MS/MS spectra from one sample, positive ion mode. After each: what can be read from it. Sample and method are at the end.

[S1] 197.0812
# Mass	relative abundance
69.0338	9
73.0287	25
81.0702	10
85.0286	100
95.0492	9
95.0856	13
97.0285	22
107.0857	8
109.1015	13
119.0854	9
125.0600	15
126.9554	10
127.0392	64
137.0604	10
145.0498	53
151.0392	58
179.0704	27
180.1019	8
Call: Formula C10H12O4 ([M+H]+), rings plus double bonds: 5. No structure assigned. tR 0.1 min.
Assigned peaks: 69.0338 C4H5O+; 73.0287 C3H5O2+; 81.0702 C6H9+; 85.0286 C4H5O2+; 95.0492 C6H7O+; 95.0856 C7H11+; 97.0285 C5H5O2+; 107.0857 C8H11+ (C2H2O4 lost); 109.1015 C8H13+ (C2O4 lost); 119.0854 C9H11+ (CH2O4 lost); 125.0600 C7H9O2+ (C3H4O2 lost); 127.0392 C6H7O3+ (C4H6O lost); 137.0604 C8H9O2+ (C2H4O2 lost); 145.0498 C6H9O4+ (C4H4 lost); 151.0392 C8H7O3+ (C2H6O lost); 179.0704 C10H11O3+ (H2O lost)

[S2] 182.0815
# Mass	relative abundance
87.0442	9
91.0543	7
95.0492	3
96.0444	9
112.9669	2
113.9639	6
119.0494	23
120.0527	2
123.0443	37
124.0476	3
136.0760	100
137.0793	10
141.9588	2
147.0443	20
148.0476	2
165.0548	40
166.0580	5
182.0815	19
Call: Putatively Tyrosine (C9H11NO3, [M+H]+): NC(Cc1ccc(O)cc1)C(=O)O A positional isomer or stereoisomer could give the same spectrum. (Organic acids and derivatives / Carboxylic acids and derivatives). tR 0.3 min.
Assigned peaks: 91.0543 C7H7+ (C2H5NO3 lost); 95.0492 C6H7O+ (C3H5NO2 lost); 119.0494 C8H7O+ (CH5NO2 lost); 123.0443 C7H7O2+ (C2H5NO lost); 136.0760 C8H10NO+ (CH2O2 lost); 147.0443 C9H7O2+ (H2O + NH3 lost); 165.0548 C9H9O3+ (NH3 lost); 182.0815 precursor

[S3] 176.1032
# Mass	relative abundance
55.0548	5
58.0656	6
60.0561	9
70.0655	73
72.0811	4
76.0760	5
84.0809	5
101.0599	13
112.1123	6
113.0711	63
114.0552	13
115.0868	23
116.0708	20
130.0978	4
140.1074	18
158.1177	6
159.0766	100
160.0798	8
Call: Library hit: Citrulline; C6H13N3O3; [M+H]+; NC(=O)NCCCC(N)C(=O)O. Compound class: Organic acids and derivatives > Carboxylic acids and derivatives. tR 0.3 min.
Assigned peaks: 70.0655 C4H8N+; 113.0711 C5H9N2O+ (CH5NO2 lost); 114.0552 C5H8NO2+ (CH6N2O lost); 115.0868 C5H11N2O+ (CH3NO2 lost); 116.0708 C5H10NO2+ (CH4N2O lost); 130.0978 C5H12N3O+ (CH2O2 lost); 159.0766 C6H11N2O3+ (NH3 lost)

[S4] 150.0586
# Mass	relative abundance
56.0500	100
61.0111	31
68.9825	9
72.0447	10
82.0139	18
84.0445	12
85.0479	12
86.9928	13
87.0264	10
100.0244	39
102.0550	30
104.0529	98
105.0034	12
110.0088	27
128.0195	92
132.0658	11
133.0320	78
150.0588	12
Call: Methionine, CSCCC(N)C(=O)O; C5H11NO2S, [M+H]+. No standard was run. Likely class: Carboxylic acids and derivatives. (p = 0.92). tR 0.3 min.
Assigned peaks: 56.0500 C3H6N+ (C2H6O2S lost); 61.0111 C2H5S+ (C3H7NO2 lost); 72.0447 C3H6NO+ (C2H6OS lost); 84.0445 C4H6NO+ (CH6OS lost); 87.0264 C4H7S+ (CH5NO2 lost); 102.0550 C4H8NO2+ (CH4S lost); 104.0529 C4H10NS+ (CH2O2 lost); 133.0320 C5H9O2S+ (NH3 lost); 150.0588 precursor
Chance of each structure for C5H11NO2S [M+H]+: Methionine, CSCCC(N)C(=O)O 0.92; none of these 0.08

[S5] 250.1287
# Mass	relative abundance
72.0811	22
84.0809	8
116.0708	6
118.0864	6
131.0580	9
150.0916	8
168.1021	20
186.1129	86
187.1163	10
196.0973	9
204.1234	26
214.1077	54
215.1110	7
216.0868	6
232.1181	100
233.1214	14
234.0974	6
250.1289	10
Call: Likely formula C10H19NO6 ([M+H]+, ion C10H20NO6+). Likely class: Carboxylic acids and derivatives. (p = 0.99). tR 0.3 min.
Assigned peaks: 72.0811 C4H10N+; 84.0809 C5H10N+; 116.0708 C5H10NO2+; 118.0864 C5H12NO2+; 150.0916 C9H12NO+; 168.1021 C9H14NO2+ (CH6O4 lost); 186.1129 C9H16NO3+ (CH2O2 + H2O lost); 196.0973 C10H14NO3+ (3 H2O lost); 204.1234 C9H18NO4+ (CH2O2 lost); 214.1077 C10H16NO4+ (2 H2O lost); 216.0868 C9H14NO5+ (CH6O lost); 232.1181 C10H18NO5+ (H2O lost); 234.0974 C9H16NO6+ (CH4 lost); 250.1289 precursor
Chance of each structure for C10H19NO6 [M+H]+: CC(C)C(NCC1(O)OCC(O)C1O)C(=O)O (in silico) 0.14; CC(C)C(NCC(=O)C(O)C(O)CO)C(=O)O 0.13; O=C(O)CCCCNCC1(O)OCC(O)C1O 0.04; none of these 0.69

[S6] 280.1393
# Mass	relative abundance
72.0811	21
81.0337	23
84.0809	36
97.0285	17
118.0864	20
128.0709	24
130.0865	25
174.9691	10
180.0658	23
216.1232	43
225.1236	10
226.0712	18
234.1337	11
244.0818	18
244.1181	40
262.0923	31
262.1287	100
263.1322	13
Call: Likely formula C11H21NO7 ([M+H]+, ion C11H22NO7+). Likely class: Carboxylic acids and derivatives. (p = 0.99). tR 0.3 min.
Assigned peaks: 72.0811 C4H10N+; 81.0337 C5H5O+; 84.0809 C5H10N+; 97.0285 C5H5O2+; 118.0864 C5H12NO2+; 128.0709 C6H10NO2+; 130.0865 C6H12NO2+; 180.0658 C9H10NO3+; 216.1232 C10H18NO4+ (CH2O2 + H2O lost); 234.1337 C10H20NO5+ (CH2O2 lost); 244.1181 C11H18NO5+ (2 H2O lost); 262.1287 C11H20NO6+ (H2O lost)
Chance of each structure for C11H21NO7 [M+H]+: CC(C)C(NCC(=O)C(O)C(O)C(O)CO)C(=O)O 0.14; N-(1-Deoxy-1-fructosyl)valine, CC(C)C(NCC1(O)OC(CO)C(O)C1O)C(=O)O 0.11; N-(1-deoxy-fructopyranos-1-yl)-valine betaine, CC(C)C(NCC1(O)OCC(O)C(O)C1O)C(=O)O 0.09; none of these 0.66

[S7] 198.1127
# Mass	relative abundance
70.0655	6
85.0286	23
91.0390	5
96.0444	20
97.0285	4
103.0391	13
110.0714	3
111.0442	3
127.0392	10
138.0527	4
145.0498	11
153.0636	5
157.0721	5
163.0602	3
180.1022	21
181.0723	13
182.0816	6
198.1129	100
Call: Formula only (level 4): C10H15NO3, [M+H]+. tR 0.3 min.
Assigned peaks: 70.0655 C4H8N+; 85.0286 C4H5O2+; 91.0390 C3H7O3+; 96.0444 C5H6NO+; 97.0285 C5H5O2+; 103.0391 C4H7O3+ (C6H9N lost); 111.0442 C6H7O2+ (C4H9NO lost); 127.0392 C6H7O3+ (C4H9N lost); 180.1022 C10H14NO2+ (H2O lost); 182.0816 C9H12NO3+ (CH4 lost); 198.1129 precursor

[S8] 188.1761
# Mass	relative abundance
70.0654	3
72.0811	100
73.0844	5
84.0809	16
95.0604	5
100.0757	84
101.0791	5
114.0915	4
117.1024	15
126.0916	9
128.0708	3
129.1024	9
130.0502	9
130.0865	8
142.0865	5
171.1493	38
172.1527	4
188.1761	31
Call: C9H21N3O, seen as [M+H]+. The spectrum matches N1-Acetylspermidine, CC(=O)NCCCNCCCCN (MSI level 2). Class: Organic acids and derivatives / Carboximidic acids and derivatives. tR 0.3 min.
Assigned peaks: 70.0654 C4H8N+; 72.0811 C4H10N+; 84.0809 C5H10N+; 100.0757 C5H10NO+ (C4H12N2 lost); 114.0915 C6H12NO+ (C3H10N2 lost); 117.1024 C5H13N2O+ (C4H9N lost); 129.1024 C6H13N2O+ (C3H9N lost); 171.1493 C9H19N2O+ (NH3 lost); 188.1761 precursor

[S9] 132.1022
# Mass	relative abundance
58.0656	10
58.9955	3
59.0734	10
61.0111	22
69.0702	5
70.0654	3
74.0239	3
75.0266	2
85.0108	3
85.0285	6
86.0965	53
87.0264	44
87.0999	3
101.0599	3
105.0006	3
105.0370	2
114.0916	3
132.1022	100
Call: Likely formula C6H13NO2 ([M+H]+, ion C6H14NO2+). Likely class: Carboxylic acids and derivatives. (p = 0.92). tR 0.3 min.
Assigned peaks: 58.0656 C3H8N+ (C3H6O2 lost); 69.0702 C5H9+ (CH5NO2 lost); 70.0654 C4H8N+ (C2H6O2 lost); 74.0239 C2H4NO2+ (C4H10 lost); 86.0965 C5H12N+ (CH2O2 lost); 101.0599 C5H9O2+ (CH5N lost); 114.0916 C6H12NO+ (H2O lost); 132.1022 precursor
Chance of each structure for C6H13NO2 [M+H]+: Leucine, CC(C)CC(N)C(=O)O 0.27; Isoleucine, CCC(C)C(N)C(=O)O 0.13; Norleucine, CCCCC(N)C(=O)O 0.03; none of these 0.57

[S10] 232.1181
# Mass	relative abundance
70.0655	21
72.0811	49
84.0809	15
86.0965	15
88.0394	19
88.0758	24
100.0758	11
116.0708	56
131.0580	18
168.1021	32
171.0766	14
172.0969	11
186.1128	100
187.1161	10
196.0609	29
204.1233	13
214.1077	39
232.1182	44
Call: Composition C10H18NO5+; not identified further. Likely class: Carboxylic acids and derivatives. (p = 0.99). tR 0.3 min.
Assigned peaks: 70.0655 C4H8N+; 72.0811 C4H10N+; 84.0809 C5H10N+; 86.0965 C5H12N+; 88.0394 C3H6NO2+; 88.0758 C4H10NO+; 100.0758 C5H10NO+; 116.0708 C5H10NO2+; 168.1021 C9H14NO2+ (CH2O2 + H2O lost); 172.0969 C8H14NO3+ (C2H4O2 lost); 186.1128 C9H16NO3+ (CH2O2 lost); 204.1233 C9H18NO4+ (CO lost); 214.1077 C10H16NO4+ (H2O lost); 232.1182 precursor

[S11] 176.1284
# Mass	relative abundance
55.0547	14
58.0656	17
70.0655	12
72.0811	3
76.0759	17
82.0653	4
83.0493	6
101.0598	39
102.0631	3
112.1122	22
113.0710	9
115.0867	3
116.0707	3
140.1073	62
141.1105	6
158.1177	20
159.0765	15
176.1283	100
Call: Likely formula C8H17NO3 ([M+H]+, ion C8H18NO3+). (p = 0.97). tR 0.3 min.
Assigned peaks: 55.0547 C4H7+; 58.0656 C3H8N+; 70.0655 C4H8N+; 72.0811 C4H10N+; 76.0759 C3H10NO+; 82.0653 C5H8N+ (C3H10O3 lost); 83.0493 C5H7O+ (C3H11NO2 lost); 101.0598 C5H9O2+ (C3H9NO lost); 112.1122 C7H14N+ (CH2O2 + H2O lost); 116.0707 C5H10NO2+ (C3H8O lost); 140.1073 C8H14NO+ (2 H2O lost); 158.1177 C8H16NO2+ (H2O lost); 176.1283 precursor
Chance of each structure for C8H17NO3 [M+H]+: 5-(2-hydroxypropylamino)pentanoic acid, CC(O)CNCCCCC(=O)O 0.33; 5-(1-hydroxypropan-2-ylamino)pentanoic acid, CC(CO)NCCCCC(=O)O 0.06; none of these 0.61

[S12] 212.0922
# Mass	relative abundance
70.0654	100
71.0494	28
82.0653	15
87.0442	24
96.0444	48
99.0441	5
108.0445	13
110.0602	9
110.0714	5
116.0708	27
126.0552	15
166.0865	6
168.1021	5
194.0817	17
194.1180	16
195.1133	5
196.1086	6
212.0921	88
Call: Likely formula C10H13NO4 ([M+H]+, ion C10H14NO4+). (p = 0.71). tR 0.3 min.
Assigned peaks: 70.0654 C4H8N+; 71.0494 C4H7O+; 82.0653 C5H8N+; 87.0442 C4H7O2+; 96.0444 C5H6NO+; 99.0441 C5H7O2+; 108.0445 C6H6NO+; 110.0602 C6H8NO+; 116.0708 C5H10NO2+ (C5H4O2 lost); 126.0552 C6H8NO2+ (C4H6O2 lost); 166.0865 C9H12NO2+ (CH2O2 lost); 168.1021 C9H14NO2+ (CO2 lost); 194.0817 C10H12NO3+ (H2O lost); 212.0921 precursor

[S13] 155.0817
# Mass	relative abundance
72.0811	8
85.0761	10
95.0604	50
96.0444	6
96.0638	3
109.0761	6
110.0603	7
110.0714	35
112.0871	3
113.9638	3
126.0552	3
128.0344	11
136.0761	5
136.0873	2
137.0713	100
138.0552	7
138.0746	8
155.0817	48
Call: Likely formula C7H10N2O2 ([M+H]+, ion C7H11N2O2+). (p = 0.96). tR 0.3 min.
Assigned peaks: 72.0811 C4H10N+ (C3HNO2 lost); 85.0761 C4H9N2+ (C3H2O2 lost); 95.0604 C5H7N2+ (C2H4O2 lost); 96.0444 C5H6NO+ (C2H5NO lost); 109.0761 C6H9N2+ (CH2O2 lost); 110.0603 C6H8NO+ (CH3NO lost); 137.0713 C7H9N2O+ (H2O lost); 138.0552 C7H8NO2+ (NH3 lost); 155.0817 precursor
Chance of each structure for C7H10N2O2 [M+H]+: 3-(1-methylimidazol-4-yl)propanoic acid, Cn1cnc(CCC(=O)O)c1 0.13; none of these 0.87

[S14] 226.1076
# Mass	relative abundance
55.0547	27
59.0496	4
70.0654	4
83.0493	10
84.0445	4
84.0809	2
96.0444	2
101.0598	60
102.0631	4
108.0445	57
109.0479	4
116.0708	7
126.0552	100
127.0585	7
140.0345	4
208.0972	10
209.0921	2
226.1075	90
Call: Composition C11H16NO4+; not identified further. (p = 1.00). tR 0.4 min.
Assigned peaks: 55.0547 C4H7+; 59.0496 C3H7O+; 83.0493 C5H7O+; 101.0598 C5H9O2+; 108.0445 C6H6NO+; 116.0708 C5H10NO2+; 126.0552 C6H8NO2+; 208.0972 C11H14NO3+ (H2O lost); 226.1075 precursor

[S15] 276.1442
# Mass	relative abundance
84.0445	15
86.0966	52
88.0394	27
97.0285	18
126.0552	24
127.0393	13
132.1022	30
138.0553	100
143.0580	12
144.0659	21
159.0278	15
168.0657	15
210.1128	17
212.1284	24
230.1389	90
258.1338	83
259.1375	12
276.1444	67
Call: Composition C12H22NO6+; not identified further. Likely class: Carboxylic acids and derivatives. (p = 1.00). tR 0.4 min.
Assigned peaks: 84.0445 C4H6NO+; 86.0966 C5H12N+; 88.0394 C3H6NO2+; 97.0285 C5H5O2+; 126.0552 C6H8NO2+; 127.0393 C6H7O3+; 132.1022 C6H14NO2+; 138.0553 C7H8NO2+; 144.0659 C6H10NO3+; 210.1128 C11H16NO3+ (CH6O3 lost); 212.1284 C11H18NO3+ (CH2O2 + H2O lost); 230.1389 C11H20NO4+ (CH2O2 lost); 258.1338 C12H20NO5+ (H2O lost); 276.1444 precursor
Chance of each structure for C12H23NO7 [M+H-H2O]+: CC(C)CC(NC(C=O)C(O)C(O)C(O)CO)C(=O)O 0.25; CC(C)CC(NCC(=O)C(O)C(O)C(O)CO)C(=O)O 0.06; none of these 0.69

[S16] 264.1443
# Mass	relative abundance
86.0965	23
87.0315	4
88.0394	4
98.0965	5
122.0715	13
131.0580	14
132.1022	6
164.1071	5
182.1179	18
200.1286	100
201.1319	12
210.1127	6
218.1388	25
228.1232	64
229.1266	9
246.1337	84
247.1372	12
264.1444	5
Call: Level 3: related to the [M+H]+ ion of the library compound, CC(C)CC(NC(C=O)C(O)C(O)C(O)CO)C(=O)O, with -CH2O (-30.0106 Da). Ion C11H22NO6+, neutral C11H21NO6. The scaffold is a hypothesis. tR 0.4 min.
Assigned peaks: 86.0965 C5H12N+; 88.0394 C3H6NO2+; 98.0965 C6H12N+; 132.1022 C6H14NO2+; 164.1071 C10H14NO+; 182.1179 C10H16NO2+ (CH6O4 lost); 200.1286 C10H18NO3+ (CH2O2 + H2O lost); 210.1127 C11H16NO3+ (3 H2O lost); 218.1388 C10H20NO4+ (CH2O2 lost); 228.1232 C11H18NO4+ (2 H2O lost); 246.1337 C11H20NO5+ (H2O lost); 264.1444 precursor

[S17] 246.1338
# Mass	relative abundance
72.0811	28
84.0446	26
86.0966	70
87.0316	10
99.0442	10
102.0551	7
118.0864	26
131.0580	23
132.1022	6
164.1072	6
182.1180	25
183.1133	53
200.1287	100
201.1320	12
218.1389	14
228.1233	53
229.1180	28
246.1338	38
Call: Composition C11H20NO5+; not identified further. Likely class: Carboxylic acids and derivatives. (p = 0.95). tR 0.4 min.
Assigned peaks: 72.0811 C4H10N+; 84.0446 C4H6NO+; 86.0966 C5H12N+; 99.0442 C5H7O2+; 102.0551 C4H8NO2+; 118.0864 C5H12NO2+; 132.1022 C6H14NO2+; 164.1072 C10H14NO+ (CH6O4 lost); 182.1180 C10H16NO2+ (CH2O2 + H2O lost); 200.1287 C10H18NO3+ (CH2O2 lost); 218.1389 C10H20NO4+ (CO lost); 228.1233 C11H18NO4+ (H2O lost); 246.1338 precursor

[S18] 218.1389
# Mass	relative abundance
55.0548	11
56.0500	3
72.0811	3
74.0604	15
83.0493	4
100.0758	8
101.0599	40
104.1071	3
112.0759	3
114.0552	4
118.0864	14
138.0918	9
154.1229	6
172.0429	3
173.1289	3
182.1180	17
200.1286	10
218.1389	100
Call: Composition C10H20NO4+; not identified further. (p = 1.00). tR 0.4 min.
Assigned peaks: 55.0548 C4H7+; 56.0500 C3H6N+; 72.0811 C4H10N+; 74.0604 C3H8NO+; 83.0493 C5H7O+; 100.0758 C5H10NO+; 101.0599 C5H9O2+; 104.1071 C5H14NO+; 112.0759 C6H10NO+; 114.0552 C5H8NO2+; 118.0864 C5H12NO2+; 138.0918 C8H12NO+ (C2H8O3 lost); 154.1229 C9H16NO+ (CH2O2 + H2O lost); 182.1180 C10H16NO2+ (2 H2O lost); 200.1286 C10H18NO3+ (H2O lost); 218.1389 precursor

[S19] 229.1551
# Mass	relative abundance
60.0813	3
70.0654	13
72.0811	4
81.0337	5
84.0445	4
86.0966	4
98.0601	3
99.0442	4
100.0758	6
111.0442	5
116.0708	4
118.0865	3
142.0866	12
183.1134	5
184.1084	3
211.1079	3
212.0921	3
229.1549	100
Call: Composition C11H21N2O3+; not identified further. (p = 0.91). tR 0.4 min.
Assigned peaks: 60.0813 C3H10N+; 70.0654 C4H8N+; 72.0811 C4H10N+; 81.0337 C5H5O+; 84.0445 C4H6NO+; 86.0966 C5H12N+; 98.0601 C5H8NO+; 99.0442 C5H7O2+; 100.0758 C5H10NO+; 111.0442 C6H7O2+; 116.0708 C5H10NO2+; 118.0865 C5H12NO2+; 142.0866 C7H12NO2+ (C4H9NO lost); 183.1134 C9H15N2O2+ (C2H6O lost); 229.1549 precursor

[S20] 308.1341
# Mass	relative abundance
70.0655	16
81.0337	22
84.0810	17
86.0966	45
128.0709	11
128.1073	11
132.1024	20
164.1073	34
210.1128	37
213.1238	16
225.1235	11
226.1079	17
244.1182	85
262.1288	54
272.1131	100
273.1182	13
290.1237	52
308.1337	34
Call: Likely formula C12H21NO8 ([M+H]+, ion C12H22NO8+). Likely class: Carboxylic acids and derivatives. (p = 0.96). tR 0.4 min.
Assigned peaks: 70.0655 C4H8N+; 81.0337 C5H5O+; 84.0810 C5H10N+; 86.0966 C5H12N+; 128.0709 C6H10NO2+; 128.1073 C7H14NO+; 132.1024 C6H14NO2+; 164.1073 C10H14NO+; 210.1128 C11H16NO3+ (CH6O5 lost); 226.1079 C11H16NO4+ (CH6O4 lost); 244.1182 C11H18NO5+ (CH2O2 + H2O lost); 262.1288 C11H20NO6+ (CH2O2 lost); 272.1131 C12H18NO6+ (2 H2O lost); 290.1237 C12H20NO7+ (H2O lost); 308.1337 precursor
Chance of each structure for C12H21NO8 [M+H]+: CC(C)CC(NC(=O)C1OC(O)C(O)C(O)C1O)C(=O)O (in silico) 0.14; CCC(C)C(NC(=O)C1OC(O)C(O)C(O)C1O)C(=O)O (in silico) 0.03; none of these 0.83

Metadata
Source: Homo sapiens
Acquired on: Q Exactive
Study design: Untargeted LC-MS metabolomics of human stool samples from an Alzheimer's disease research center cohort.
Material: stool
Data set: U19 Stanford ADRC Samples
Tags: metabolomics, stool samples
